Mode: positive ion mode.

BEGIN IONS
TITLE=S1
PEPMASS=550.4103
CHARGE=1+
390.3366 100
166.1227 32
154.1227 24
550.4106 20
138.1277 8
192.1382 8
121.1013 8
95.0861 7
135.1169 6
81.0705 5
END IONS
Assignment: Composition C32H56NO6+; not identified further. It comes off at 314 s.
Fragment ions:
550.4106 C32H56NO6+ precursor
390.3366 C25H44NO2+
192.1382 C12H18NO+
166.1227 C10H16NO+
154.1227 C9H16NO+
138.1277 C9H16N+
135.1169 C10H15+
121.1013 C9H13+
95.0861 C7H11+
81.0705 C6H9+

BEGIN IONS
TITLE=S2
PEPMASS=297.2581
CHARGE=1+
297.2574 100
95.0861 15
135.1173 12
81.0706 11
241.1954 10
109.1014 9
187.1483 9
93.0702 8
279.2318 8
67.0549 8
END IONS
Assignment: Composition C22H33+; not identified further. It comes off at 297 s.
Fragment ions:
297.2574 C22H33+ precursor
241.1954 C18H25+
187.1483 C14H19+
135.1173 C10H15+
109.1014 C8H13+
95.0861 C7H11+
93.0702 C7H9+
81.0706 C6H9+
67.0549 C5H7+

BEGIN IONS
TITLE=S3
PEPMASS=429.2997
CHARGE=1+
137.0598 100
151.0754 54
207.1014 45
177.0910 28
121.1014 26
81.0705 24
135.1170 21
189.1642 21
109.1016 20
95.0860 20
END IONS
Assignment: Composition C27H41O4+; not identified further. Class: Prenol lipids. It comes off at 288 s.
Fragment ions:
207.1014 C12H15O3+
189.1642 C14H21+
177.0910 C11H13O2+
151.0754 C9H11O2+
137.0598 C8H9O2+
135.1170 C10H15+
121.1014 C9H13+
109.1016 C8H13+
95.0860 C7H11+
81.0705 C6H9+

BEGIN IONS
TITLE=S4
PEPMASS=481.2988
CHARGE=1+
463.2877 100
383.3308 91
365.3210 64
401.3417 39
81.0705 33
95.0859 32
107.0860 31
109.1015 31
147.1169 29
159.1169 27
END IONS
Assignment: C27H45O5S+; most likely C27H48O7S as [M+H-2H2O]+. No structure assigned. Class: Steroids and steroid derivatives. It comes off at 265 s.
Candidates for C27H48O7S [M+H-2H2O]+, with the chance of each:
CC(CCCC(C)C1CCC2C3C(O)CC4CC(O)CCC4(C)C3CC(O)C12C)COS(=O)(=O)O (in silico) 10%
something else 90%
Fragment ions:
463.2877 C27H43O4S+
401.3417 C27H45O2+
383.3308 C27H43O+
159.1169 C12H15+
147.1169 C11H15+
109.1015 C8H13+
107.0860 C8H11+
95.0859 C7H11+
81.0705 C6H9+

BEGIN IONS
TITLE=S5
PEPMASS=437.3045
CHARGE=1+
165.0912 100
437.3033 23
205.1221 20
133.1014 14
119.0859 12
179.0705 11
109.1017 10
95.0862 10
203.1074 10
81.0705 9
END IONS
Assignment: Composition C29H41O3+; not identified further. It comes off at 272 s.
Fragment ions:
437.3033 C29H41O3+ precursor
205.1221 C13H17O2+
203.1074 C13H15O2+
179.0705 C10H11O3+
165.0912 C10H13O2+
133.1014 C10H13+
119.0859 C9H11+
109.1017 C8H13+
95.0862 C7H11+
81.0705 C6H9+

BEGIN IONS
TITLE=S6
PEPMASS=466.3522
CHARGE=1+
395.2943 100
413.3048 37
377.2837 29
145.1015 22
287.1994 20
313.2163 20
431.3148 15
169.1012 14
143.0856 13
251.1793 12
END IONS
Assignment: C27H48NO5+; most likely C27H44O5 as [M+NH4]+. No structure assigned. Class: Steroids and steroid derivatives. It comes off at 281 s.
Candidates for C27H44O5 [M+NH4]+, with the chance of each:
3alpha,12alpha-Dihydroxy-7-oxo-5beta-cholestan-26-oic acid, CC(CCCC(C)C1CCC2C3C(=O)CC4CC(O)CCC4(C)C3CC(O)C12C)C(=O)O 15%
CC1(C)CCC(C(C)(O)C2CCC3(O)C4=CCC5CC(O)C(O)CC5(C)C4CCC23C)O1 4%
something else 81%
Fragment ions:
431.3148 C27H43O4+
413.3048 C27H41O3+
395.2943 C27H39O2+
377.2837 C27H37O+
251.1793 C19H23+
169.1012 C13H13+
145.1015 C11H13+
143.0856 C11H11+

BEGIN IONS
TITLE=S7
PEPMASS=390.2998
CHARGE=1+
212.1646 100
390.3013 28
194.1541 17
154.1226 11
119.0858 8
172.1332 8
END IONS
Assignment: Composition C24H40NO3+; not identified further. It comes off at 261 s.
Fragment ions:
390.3013 C24H40NO3+ precursor
212.1646 C12H22NO2+
194.1541 C12H20NO+
172.1332 C9H18NO2+
154.1226 C9H16NO+
119.0858 C9H11+

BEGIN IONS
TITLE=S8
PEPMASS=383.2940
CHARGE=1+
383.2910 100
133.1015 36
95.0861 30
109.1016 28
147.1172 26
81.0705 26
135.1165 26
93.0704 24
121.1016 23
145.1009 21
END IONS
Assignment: Unknown. It comes off at 276 s.

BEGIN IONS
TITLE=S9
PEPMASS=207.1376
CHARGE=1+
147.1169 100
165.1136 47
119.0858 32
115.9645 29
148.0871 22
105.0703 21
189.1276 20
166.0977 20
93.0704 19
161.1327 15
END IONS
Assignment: Composition C13H19O2+; not identified further. It comes off at 298 s.
Fragment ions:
189.1276 C13H17O+
161.1327 C12H17+
147.1169 C11H15+
119.0858 C9H11+
105.0703 C8H9+
93.0704 C7H9+

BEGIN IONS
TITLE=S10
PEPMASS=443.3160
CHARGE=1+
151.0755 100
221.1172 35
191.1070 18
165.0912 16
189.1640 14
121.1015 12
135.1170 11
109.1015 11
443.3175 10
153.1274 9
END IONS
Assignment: Composition C28H43O4+; not identified further. Class: Prenol lipids. It comes off at 302 s.
Fragment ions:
443.3175 C28H43O4+ precursor
221.1172 C13H17O3+
191.1070 C12H15O2+
189.1640 C14H21+
165.0912 C10H13O2+
153.1274 C10H17O+
151.0755 C9H11O2+
135.1170 C10H15+
121.1015 C9H13+
109.1015 C8H13+

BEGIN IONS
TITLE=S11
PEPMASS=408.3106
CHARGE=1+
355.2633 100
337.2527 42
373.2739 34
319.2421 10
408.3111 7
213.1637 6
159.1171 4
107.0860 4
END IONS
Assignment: Composition C24H42NO4+; not identified further. Class: Steroids and steroid derivatives. It comes off at 299 s.
Fragment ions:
408.3111 C24H42NO4+ precursor
373.2739 C24H37O3+
355.2633 C24H35O2+
337.2527 C24H33O+
319.2421 C24H31+
213.1637 C16H21+
159.1171 C12H15+
107.0860 C8H11+

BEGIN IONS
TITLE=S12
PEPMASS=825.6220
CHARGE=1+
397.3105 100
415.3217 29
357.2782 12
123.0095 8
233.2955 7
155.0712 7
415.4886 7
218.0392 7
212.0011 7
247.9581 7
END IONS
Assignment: Not annotated. It comes off at 297 s.

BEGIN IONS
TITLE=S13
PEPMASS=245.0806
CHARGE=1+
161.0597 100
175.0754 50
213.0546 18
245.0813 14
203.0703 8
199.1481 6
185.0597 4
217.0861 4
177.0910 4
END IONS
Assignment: Composition C14H13O4+; not identified further. It comes off at 278 s.
Candidates, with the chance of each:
COc1cc(C=CC2CC(O)=CC(=O)O2)ccc1O as [M+H-H2O]+ 9%
COc1ccc(C=Cc2cc(=O)cc(O)o2)cc1 as [M+H]+ (in silico) 4%
something else 87%
Fragment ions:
245.0813 C14H13O4+ precursor
217.0861 C13H13O3+
213.0546 C13H9O3+
203.0703 C12H11O3+
185.0597 C12H9O2+
175.0754 C11H11O2+
161.0597 C10H9O2+

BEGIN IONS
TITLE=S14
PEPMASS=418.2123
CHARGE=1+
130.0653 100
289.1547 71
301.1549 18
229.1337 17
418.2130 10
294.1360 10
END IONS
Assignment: C25H28N3O3+; most likely C25H27N3O3 as [M+H]+. No structure assigned. It comes off at 267 s.
Fragment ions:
418.2130 C25H28N3O3+ precursor
301.1549 C17H21N2O3+
289.1547 C16H21N2O3+
229.1337 C14H17N2O+
130.0653 C9H8N+

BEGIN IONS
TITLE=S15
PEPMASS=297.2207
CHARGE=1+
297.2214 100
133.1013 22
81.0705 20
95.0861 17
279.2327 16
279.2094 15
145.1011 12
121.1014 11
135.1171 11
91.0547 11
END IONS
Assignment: Ion formula probably C21H29O+. It comes off at 277 s.
Candidates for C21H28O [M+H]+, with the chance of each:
C#CC1(O)CCC2C3CC=C4C=CCCC4C3CCC21CC 10%
something else 90%
Fragment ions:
297.2214 C21H29O+ precursor
145.1011 C11H13+
135.1171 C10H15+
133.1013 C10H13+
121.1014 C9H13+
95.0861 C7H11+
91.0547 C7H7+
81.0705 C6H9+

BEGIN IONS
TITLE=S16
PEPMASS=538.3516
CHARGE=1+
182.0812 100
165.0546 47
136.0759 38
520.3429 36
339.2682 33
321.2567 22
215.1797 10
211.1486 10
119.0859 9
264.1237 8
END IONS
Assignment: Composition C33H48NO5+; not identified further. It comes off at 275 s.
Fragment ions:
520.3429 C33H46NO4+
339.2682 C24H35O+
264.1237 C14H18NO4+
215.1797 C16H23+
211.1486 C16H19+
182.0812 C9H12NO3+
165.0546 C9H9O3+
136.0759 C8H10NO+
119.0859 C9H11+

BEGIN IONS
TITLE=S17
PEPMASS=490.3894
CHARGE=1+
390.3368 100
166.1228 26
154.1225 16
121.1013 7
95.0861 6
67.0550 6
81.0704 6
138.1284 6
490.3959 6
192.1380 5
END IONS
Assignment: Composition C30H52NO4+; not identified further. It comes off at 311 s.
Fragment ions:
390.3368 C25H44NO2+
192.1380 C12H18NO+
166.1228 C10H16NO+
154.1225 C9H16NO+
138.1284 C9H16N+
121.1013 C9H13+
95.0861 C7H11+
81.0704 C6H9+
67.0550 C5H7+

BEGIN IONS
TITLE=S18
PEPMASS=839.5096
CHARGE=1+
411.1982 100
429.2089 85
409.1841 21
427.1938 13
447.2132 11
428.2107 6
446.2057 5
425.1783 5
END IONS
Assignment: Unknown. It comes off at 293 s.

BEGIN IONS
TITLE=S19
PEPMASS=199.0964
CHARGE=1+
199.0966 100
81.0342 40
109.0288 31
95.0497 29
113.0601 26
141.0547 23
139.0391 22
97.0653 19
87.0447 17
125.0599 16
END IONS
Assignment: Composition C10H15O4+; not identified further. It comes off at 261 s.
Fragment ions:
199.0966 C10H15O4+ precursor
141.0547 C7H9O3+
139.0391 C7H7O3+
125.0599 C7H9O2+
113.0601 C6H9O2+
109.0288 C6H5O2+
97.0653 C6H9O+
95.0497 C6H7O+
87.0447 C4H7O2+
81.0342 C5H5O+

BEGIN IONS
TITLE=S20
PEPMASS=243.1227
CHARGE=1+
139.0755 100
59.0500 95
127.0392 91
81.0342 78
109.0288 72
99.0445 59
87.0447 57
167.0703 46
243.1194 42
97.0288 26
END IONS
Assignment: Composition C12H19O5+; not identified further. It comes off at 306 s.
Candidates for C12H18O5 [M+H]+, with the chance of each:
CC1(C)OC2CC3OC(C)(C)OC3C(=O)C2O1 10%
something else 90%
Fragment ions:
167.0703 C9H11O3+
139.0755 C8H11O2+
127.0392 C6H7O3+
109.0288 C6H5O2+
99.0445 C5H7O2+
97.0288 C5H5O2+
87.0447 C4H7O2+
81.0342 C5H5O+
59.0500 C3H7O+

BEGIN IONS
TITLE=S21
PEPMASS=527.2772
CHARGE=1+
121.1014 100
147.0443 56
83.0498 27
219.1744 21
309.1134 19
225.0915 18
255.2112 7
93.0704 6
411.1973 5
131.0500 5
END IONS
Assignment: C34H39O5+; most likely C34H38O5 as [M+H]+. No structure assigned. Class: Diarylheptanoids. It comes off at 313 s.
Fragment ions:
411.1973 C28H27O3+
309.1134 C19H17O4+
255.2112 C19H27+
225.0915 C15H13O2+
219.1744 C15H23O+
147.0443 C9H7O2+
131.0500 C9H7O+
121.1014 C9H13+
93.0704 C7H9+
83.0498 C5H7O+

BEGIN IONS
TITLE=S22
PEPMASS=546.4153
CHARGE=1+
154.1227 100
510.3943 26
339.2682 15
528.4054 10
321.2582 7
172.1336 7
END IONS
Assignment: C33H56NO5+; most likely C33H55NO5 as [M+H]+. No structure assigned. Class: Steroids and steroid derivatives. It comes off at 319 s.
Candidates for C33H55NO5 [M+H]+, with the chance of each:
Deoxycholic acid-gabapentin, CC(CCC(=O)NCC1(CC(=O)O)CCCCC1)C1CCC2C3CCC4CC(O)CCC4(C)C3CC(O)C12C (in silico) 20%
CC(CCC(=O)NCC1(CC(=O)O)CCCCC1)C1CCC2C3C(O)CC4CC(O)CCC4(C)C3CCC12C 10%
something else 70%
Fragment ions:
528.4054 C33H54NO4+
510.3943 C33H52NO3+
339.2682 C24H35O+
172.1336 C9H18NO2+
154.1227 C9H16NO+

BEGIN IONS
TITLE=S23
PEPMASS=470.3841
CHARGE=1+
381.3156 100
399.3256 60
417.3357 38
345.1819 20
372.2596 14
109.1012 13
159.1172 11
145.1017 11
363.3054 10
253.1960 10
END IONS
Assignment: C27H52NO5+; most likely C27H48O5 as [M+NH4]+. No structure assigned. Class: Steroids and steroid derivatives. It comes off at 262 s.
Candidates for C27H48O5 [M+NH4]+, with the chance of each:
5beta-Bufol, CC(CCCC(C)(O)CO)C1CCC2C3C(O)CC4CC(O)CCC4(C)C3CC(O)C12C 14%
5b-Cholestane-3a,7a,12a,24,25-pentol, CC(CCC(O)C(C)(C)O)C1CCC2C3C(O)CC4CC(O)CCC4(C)C3CC(O)C12C 8%
5b-Cholestane-3a,7a,12a,23R,25-pentol, CC(CC(O)CC(C)(C)O)C1CCC2C3C(O)CC4CC(O)CCC4(C)C3CC(O)C12C 5%
5beta-cholestane-3alpha,7alpha,12alpha,24,26-pentol, CC(CO)C(O)CCC(C)C1CCC2C3C(O)CC4CC(O)CCC4(C)C3CC(O)C12C 4%
something else 69%
Fragment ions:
417.3357 C27H45O3+
399.3256 C27H43O2+
381.3156 C27H41O+
253.1960 C19H25+
159.1172 C12H15+
145.1017 C11H13+
109.1012 C8H13+

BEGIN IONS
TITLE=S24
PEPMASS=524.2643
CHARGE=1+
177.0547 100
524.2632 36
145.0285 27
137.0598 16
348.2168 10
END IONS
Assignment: Ion formula probably C30H38NO7+. It comes off at 272 s.
Fragment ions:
524.2632 C30H38NO7+ precursor
348.2168 C20H30NO4+
177.0547 C10H9O3+
145.0285 C9H5O2+
137.0598 C8H9O2+

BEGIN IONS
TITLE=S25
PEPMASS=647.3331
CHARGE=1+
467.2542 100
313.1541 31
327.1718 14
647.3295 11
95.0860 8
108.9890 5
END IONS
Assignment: No annotation. It comes off at 297 s.

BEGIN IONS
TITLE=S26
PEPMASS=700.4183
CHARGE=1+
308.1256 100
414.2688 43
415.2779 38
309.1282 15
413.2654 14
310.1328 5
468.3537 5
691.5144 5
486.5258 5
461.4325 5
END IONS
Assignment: Not annotated. It comes off at 276 s.

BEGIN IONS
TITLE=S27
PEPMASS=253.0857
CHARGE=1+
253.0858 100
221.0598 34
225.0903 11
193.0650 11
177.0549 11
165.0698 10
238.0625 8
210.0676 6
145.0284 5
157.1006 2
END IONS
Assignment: Composition C16H13O3+; not identified further. It comes off at 279 s.
Fragment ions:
253.0858 C16H13O3+ precursor
238.0625 C15H10O3+•
221.0598 C15H9O2+
210.0676 C14H10O2+•
193.0650 C14H9O+
177.0549 C10H9O3+
165.0698 C13H9+
145.0284 C9H5O2+

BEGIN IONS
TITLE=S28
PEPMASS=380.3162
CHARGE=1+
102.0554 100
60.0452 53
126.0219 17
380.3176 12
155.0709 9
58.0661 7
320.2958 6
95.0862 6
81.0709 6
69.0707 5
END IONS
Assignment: Composition C23H42NO3+; not identified further. It comes off at 321 s.
Fragment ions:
380.3176 C23H42NO3+ precursor
320.2958 C21H38NO+
155.0709 C8H11O3+
102.0554 C4H8NO2+
95.0862 C7H11+
81.0709 C6H9+
69.0707 C5H9+
60.0452 C2H6NO+
58.0661 C3H8N+

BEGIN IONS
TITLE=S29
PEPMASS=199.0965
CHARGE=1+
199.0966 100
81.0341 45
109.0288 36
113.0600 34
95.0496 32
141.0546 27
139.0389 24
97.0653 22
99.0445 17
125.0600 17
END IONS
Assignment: C10H15O4+; most likely C10H14O4 as [M+H]+. No structure assigned. It comes off at 289 s.
Candidates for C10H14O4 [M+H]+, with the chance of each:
2-[5-(methoxymethyl)furan-2-yl]-1,3-dioxane, COCc1ccc(C2OCCCO2)o1 23%
something else 77%
Fragment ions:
199.0966 C10H15O4+ precursor
141.0546 C7H9O3+
139.0389 C7H7O3+
125.0600 C7H9O2+
113.0600 C6H9O2+
109.0288 C6H5O2+
99.0445 C5H7O2+
97.0653 C6H9O+
95.0496 C6H7O+
81.0341 C5H5O+

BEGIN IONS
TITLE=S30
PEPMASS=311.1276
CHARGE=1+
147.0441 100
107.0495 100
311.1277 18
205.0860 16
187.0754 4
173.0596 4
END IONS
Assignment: Composition C19H19O4+; not identified further. Class: Diarylheptanoids. It comes off at 265 s.
Fragment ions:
311.1277 C19H19O4+ precursor
205.0860 C12H13O3+
187.0754 C12H11O2+
173.0596 C11H9O2+
147.0441 C9H7O2+
107.0495 C7H7O+

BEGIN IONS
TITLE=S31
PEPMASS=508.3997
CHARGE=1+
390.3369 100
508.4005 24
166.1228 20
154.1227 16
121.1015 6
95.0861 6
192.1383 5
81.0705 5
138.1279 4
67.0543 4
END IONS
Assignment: Composition C30H54NO5+; not identified further. It comes off at 299 s.
Fragment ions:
508.4005 C30H54NO5+ precursor
390.3369 C25H44NO2+
192.1383 C12H18NO+
166.1228 C10H16NO+
154.1227 C9H16NO+
138.1279 C9H16N+
121.1015 C9H13+
95.0861 C7H11+
81.0705 C6H9+
67.0543 C5H7+

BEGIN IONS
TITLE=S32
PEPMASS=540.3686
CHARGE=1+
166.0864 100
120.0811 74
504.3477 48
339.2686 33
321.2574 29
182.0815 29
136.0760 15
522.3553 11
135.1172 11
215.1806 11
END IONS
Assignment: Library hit: Phenylalanine conjugated chenodeoxycholic acid; C33H49NO5; [M+H]+; CC(CCC(=O)NC(Cc1ccccc1)C(=O)O)C1CCC2C3C(O)CC4CC(O)CCC4(C)C3CCC12C. Isomers are not excluded. Class: Steroids and steroid derivatives. It comes off at 306 s.
Fragment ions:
504.3477 C33H46NO3+
339.2686 C24H35O+
321.2574 C24H33+
215.1806 C16H23+
182.0815 C9H12NO3+
166.0864 C9H12NO2+
136.0760 C8H10NO+
135.1172 C10H15+
120.0811 C8H10N+ phenylalanine immonium

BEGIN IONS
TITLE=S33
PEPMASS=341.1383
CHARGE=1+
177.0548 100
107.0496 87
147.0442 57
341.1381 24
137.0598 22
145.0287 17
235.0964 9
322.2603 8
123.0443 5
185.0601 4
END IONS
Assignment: C20H21O5+; most likely C20H20O5 as [M+H]+. No structure assigned. Class: Diarylheptanoids. It comes off at 270 s.
Candidates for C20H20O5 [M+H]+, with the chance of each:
COc1cc(C=CC(=O)CC(=O)CCc2ccc(O)cc2)ccc1O 52%
something else 48%
Fragment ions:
341.1381 C20H21O5+ precursor
235.0964 C13H15O4+
185.0601 C12H9O2+
177.0548 C10H9O3+
147.0442 C9H7O2+
145.0287 C9H5O2+
137.0598 C8H9O2+
123.0443 C7H7O2+
107.0496 C7H7O+

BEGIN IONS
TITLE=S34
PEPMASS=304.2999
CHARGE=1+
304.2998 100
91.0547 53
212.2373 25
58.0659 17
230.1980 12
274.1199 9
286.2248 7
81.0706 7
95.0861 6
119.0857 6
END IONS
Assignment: Composition C21H38N+; not identified further. It comes off at 313 s.
Fragment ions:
304.2998 C21H38N+ precursor
212.2373 C14H30N+
119.0857 C9H11+
95.0861 C7H11+
91.0547 C7H7+
81.0706 C6H9+
58.0659 C3H8N+

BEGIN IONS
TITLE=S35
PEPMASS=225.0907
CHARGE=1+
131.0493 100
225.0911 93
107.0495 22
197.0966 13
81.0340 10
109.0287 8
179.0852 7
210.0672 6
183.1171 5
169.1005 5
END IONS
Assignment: Composition C15H13O2+; not identified further. It comes off at 271 s.
Fragment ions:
225.0911 C15H13O2+ precursor
197.0966 C14H13O+
179.0852 C14H11+
169.1005 C13H13+
131.0493 C9H7O+
109.0287 C6H5O2+
107.0495 C7H7O+
81.0340 C5H5O+

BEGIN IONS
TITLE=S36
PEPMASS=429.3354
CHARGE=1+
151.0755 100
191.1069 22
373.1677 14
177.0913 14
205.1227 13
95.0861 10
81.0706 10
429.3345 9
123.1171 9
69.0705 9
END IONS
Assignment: Composition C28H45O3+; not identified further. Class: Prenol lipids. It comes off at 296 s.
Candidates, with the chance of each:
13'-Carboxy-gamma-tocopherol, Cc1c(O)cc2c(c1C)OC(C)(CCCC(C)CCCC(C)CCCC(C)C(=O)O)CC2 as [M+H-H2O]+ 14%
CC(C)=CCCC(C)=CCCC(C)=CCCC(C)(O)CCc1cc(O)c(C)c(C)c1O as [M+H]+ 5%
CC(C)=CCCC(C)=CCCC(C)=CCCC(C)(O)CCc1c(C)c(O)cc(C)c1O as [M+H]+ 4%
something else 77%
Fragment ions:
429.3345 C28H45O3+ precursor
205.1227 C13H17O2+
191.1069 C12H15O2+
177.0913 C11H13O2+
151.0755 C9H11O2+
123.1171 C9H15+
95.0861 C7H11+
81.0706 C6H9+
69.0705 C5H9+

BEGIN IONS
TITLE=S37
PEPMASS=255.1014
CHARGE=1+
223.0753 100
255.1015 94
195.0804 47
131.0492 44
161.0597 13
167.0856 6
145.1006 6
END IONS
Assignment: Composition C16H15O3+; not identified further. It comes off at 275 s.
Fragment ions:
255.1015 C16H15O3+ precursor
223.0753 C15H11O2+
195.0804 C14H11O+
167.0856 C13H11+
161.0597 C10H9O2+
131.0492 C9H7O+

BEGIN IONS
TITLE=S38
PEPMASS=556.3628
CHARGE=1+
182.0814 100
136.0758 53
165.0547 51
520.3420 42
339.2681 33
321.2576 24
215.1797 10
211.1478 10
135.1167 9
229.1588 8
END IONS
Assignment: [M+H]+ of C33H49NO6: Tyr-DCA, CC(CCC(=O)NC(Cc1ccc(O)cc1)C(=O)O)C1CCC2C3CCC4CC(O)CCC4(C)C3CC(O)C12C, or an isomer much like it. Class: Steroids and steroid derivatives. It comes off at 275 s.
Candidates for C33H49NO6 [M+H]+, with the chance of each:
Tyr-DCA, CC(CCC(=O)NC(Cc1ccc(O)cc1)C(=O)O)C1CCC2C3CCC4CC(O)CCC4(C)C3CC(O)C12C 43%
Tyr-CDCA, CC(CCC(=O)NC(Cc1ccc(O)cc1)C(=O)O)C1CCC2C3C(O)CC4CC(O)CCC4(C)C3CCC12C 8%
something else 49%
Fragment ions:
520.3420 C33H46NO4+
339.2681 C24H35O+
321.2576 C24H33+
229.1588 C16H21O+
215.1797 C16H23+
211.1478 C16H19+
182.0814 C9H12NO3+
165.0547 C9H9O3+
136.0758 C8H10NO+
135.1167 C10H15+

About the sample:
Sample origin: Homo sapiens
MS platform: Q Exactive
Study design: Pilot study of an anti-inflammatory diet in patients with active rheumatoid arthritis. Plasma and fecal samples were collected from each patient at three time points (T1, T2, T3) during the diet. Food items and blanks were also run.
Material: feces
Method: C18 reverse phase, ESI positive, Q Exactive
Time: visit T1
Treatment: anti-inflammatory diet
Clinical group: rheumatoid arthritis
Extract: methanol-water (1:1)
Project: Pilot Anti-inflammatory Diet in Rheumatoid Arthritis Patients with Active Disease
Tags: rheumatoid arthritis, diet
Repository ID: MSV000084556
